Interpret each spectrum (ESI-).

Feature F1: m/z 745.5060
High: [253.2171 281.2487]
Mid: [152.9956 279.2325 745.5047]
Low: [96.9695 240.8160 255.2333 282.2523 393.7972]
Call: Head-group and chain ions give phosphatidylglycerol (or its isomer BMP): PG 16:1_18:1, C40H75O10P, [M-H]-.
Assigned peaks: m/z 745.5047 C40H74O10P- (precursor); m/z 281.2487 C18H33O2-; m/z 279.2325 C18H31O2-; m/z 255.2333 C16H31O2-; m/z 253.2171 C16H29O2-; m/z 152.9956 C3H6O5P-

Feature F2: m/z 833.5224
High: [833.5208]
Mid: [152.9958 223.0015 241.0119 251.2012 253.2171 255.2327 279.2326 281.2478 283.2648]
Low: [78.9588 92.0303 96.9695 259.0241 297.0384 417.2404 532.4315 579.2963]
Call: PI 34:2, C43H79O13P, [M-H]-; phosphatidylinositol by its class-specific fragments.
Assigned peaks: m/z 833.5208 C43H78O13P- (precursor); m/z 579.2963 C27H48O11P-; m/z 417.2404 C21H38O6P-; m/z 297.0384 C9H14O9P-; m/z 283.2648 C18H35O2-; m/z 281.2478 C18H33O2-; m/z 279.2326 C18H31O2-; m/z 259.0241 C13H7O6-; m/z 255.2327 C16H31O2-; m/z 253.2171 C16H29O2-; m/z 251.2012 C16H27O2-; m/z 241.0119 C6H10O8P-; m/z 223.0015 C6H8O7P-; m/z 152.9958 C3H6O5P-; m/z 96.9695 H2O4P-; m/z 78.9588 O3P-

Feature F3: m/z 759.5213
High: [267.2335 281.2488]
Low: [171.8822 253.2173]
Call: Likely formula C41H77O10P ([M-H]-, ion C41H76O10P-).
Assigned peaks: m/z 281.2488 C18H33O2-; m/z 267.2335 C17H31O2-; m/z 253.2173 C16H29O2-

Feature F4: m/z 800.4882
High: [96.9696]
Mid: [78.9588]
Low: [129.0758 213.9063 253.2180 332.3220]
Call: Unassigned.

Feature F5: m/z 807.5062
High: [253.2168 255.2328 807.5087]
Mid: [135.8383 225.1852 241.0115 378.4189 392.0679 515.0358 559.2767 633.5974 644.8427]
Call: [M-H]- of PI 16:0_16:1, C41H77O13P (rule-based lipid annotation).
Assigned peaks: m/z 807.5087 C41H76O13P- (precursor); m/z 255.2328 C16H31O2-; m/z 253.2168 C16H29O2-; m/z 241.0115 C6H10O8P-; m/z 225.1852 C14H25O2-

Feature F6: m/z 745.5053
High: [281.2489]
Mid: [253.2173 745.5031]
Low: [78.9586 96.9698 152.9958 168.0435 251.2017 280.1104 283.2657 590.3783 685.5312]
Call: phosphatidylglycerol (or its isomer BMP); PG 16:1_18:1; C40H75O10P; [M-H]-. Chain lengths come from the fragments; sn-positions and double-bond positions are open.
Assigned peaks: m/z 745.5031 C40H74O10P- (precursor); m/z 281.2489 C18H33O2-; m/z 253.2173 C16H29O2-; m/z 152.9958 C3H6O5P-; m/z 78.9586 O3P-

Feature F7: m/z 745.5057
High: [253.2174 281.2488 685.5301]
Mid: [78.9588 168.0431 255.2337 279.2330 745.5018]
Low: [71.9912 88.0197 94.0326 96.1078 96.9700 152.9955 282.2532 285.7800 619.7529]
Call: Lipid: PG 16:1_18:1 (C40H75O10P, [M-H]-).
Assigned peaks: m/z 745.5018 C40H74O10P- (precursor); m/z 281.2488 C18H33O2-; m/z 279.2330 C18H31O2-; m/z 255.2337 C16H31O2-; m/z 253.2174 C16H29O2-; m/z 168.0431 C8H8O4-•; m/z 152.9955 C3H6O5P-; m/z 78.9588 O3P-

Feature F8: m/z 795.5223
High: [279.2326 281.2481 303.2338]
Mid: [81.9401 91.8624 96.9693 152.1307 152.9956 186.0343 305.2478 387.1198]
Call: Lipid: PG 18:1_20:4 (C44H77O10P, [M-H]-).
Assigned peaks: m/z 305.2478 C20H33O2-; m/z 303.2338 C20H31O2-; m/z 281.2481 C18H33O2-; m/z 279.2326 C18H31O2-; m/z 152.9956 C3H6O5P-; m/z 96.9693 H2O4P-

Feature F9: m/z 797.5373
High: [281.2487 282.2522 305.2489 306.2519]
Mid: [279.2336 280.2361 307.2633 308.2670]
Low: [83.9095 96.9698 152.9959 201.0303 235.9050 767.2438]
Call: Fragments are those of a phosphatidylglycerol (or its isomer BMP). Mass fits PG 18:1_20:3, C44H79O10P, as [M-H]-. Double-bond positions are not determined.
Assigned peaks: m/z 307.2633 C20H35O2-; m/z 305.2489 C20H33O2-; m/z 281.2487 C18H33O2-; m/z 279.2336 C18H31O2-

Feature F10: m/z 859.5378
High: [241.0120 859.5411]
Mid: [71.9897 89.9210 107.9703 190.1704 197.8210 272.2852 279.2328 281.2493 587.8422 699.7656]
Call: Level 3: PI 18:1_18:2 | C45H81O13P | [M-H]-.
Assigned peaks: m/z 859.5411 C45H80O13P- (precursor); m/z 281.2493 C18H33O2-; m/z 279.2328 C18H31O2-; m/z 241.0120 C6H10O8P-

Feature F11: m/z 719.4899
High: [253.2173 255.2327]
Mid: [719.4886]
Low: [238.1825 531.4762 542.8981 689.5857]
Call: Best ion formula, uncertain: C38H72O10P-.
Assigned peaks: m/z 719.4886 C38H72O10P- (precursor); m/z 255.2327 C16H31O2-; m/z 253.2173 C16H29O2-

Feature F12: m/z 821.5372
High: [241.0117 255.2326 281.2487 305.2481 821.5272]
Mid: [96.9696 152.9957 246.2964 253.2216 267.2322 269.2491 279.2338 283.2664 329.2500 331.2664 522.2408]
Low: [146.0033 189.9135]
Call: Head-group and chain ions give phosphatidylglycerol (or its isomer BMP): PG 20:3_20:3, C46H79O10P, [M-H]-.
Assigned peaks: m/z 821.5272 C46H78O10P- (precursor); m/z 522.2408 C27H39O8P-•; m/z 329.2500 C22H33O2-; m/z 305.2481 C20H33O2-; m/z 281.2487 C18H33O2-; m/z 279.2338 C18H31O2-; m/z 269.2491 C17H33O2-; m/z 267.2322 C17H31O2-; m/z 255.2326 C16H31O2-; m/z 241.0117 C6H10O8P-; m/z 152.9957 C3H6O5P-; m/z 96.9696 H2O4P-

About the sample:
Organism or sample type: Homo sapiens
MS platform: Thermo Q Exactive Orbitrap
Preparation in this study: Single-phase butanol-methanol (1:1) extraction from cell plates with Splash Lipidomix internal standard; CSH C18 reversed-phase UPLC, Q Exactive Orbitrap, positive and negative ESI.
Extract: butanol-methanol (1:1)
Material: LNCaP AI cells
Strain: LNCaP AI
Method: negative polarity, reversed-phase C18
This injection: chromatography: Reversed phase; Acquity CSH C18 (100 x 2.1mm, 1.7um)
Project: THEM6-mediated lipid remodelling sustains stress resistance in cancer
Accession: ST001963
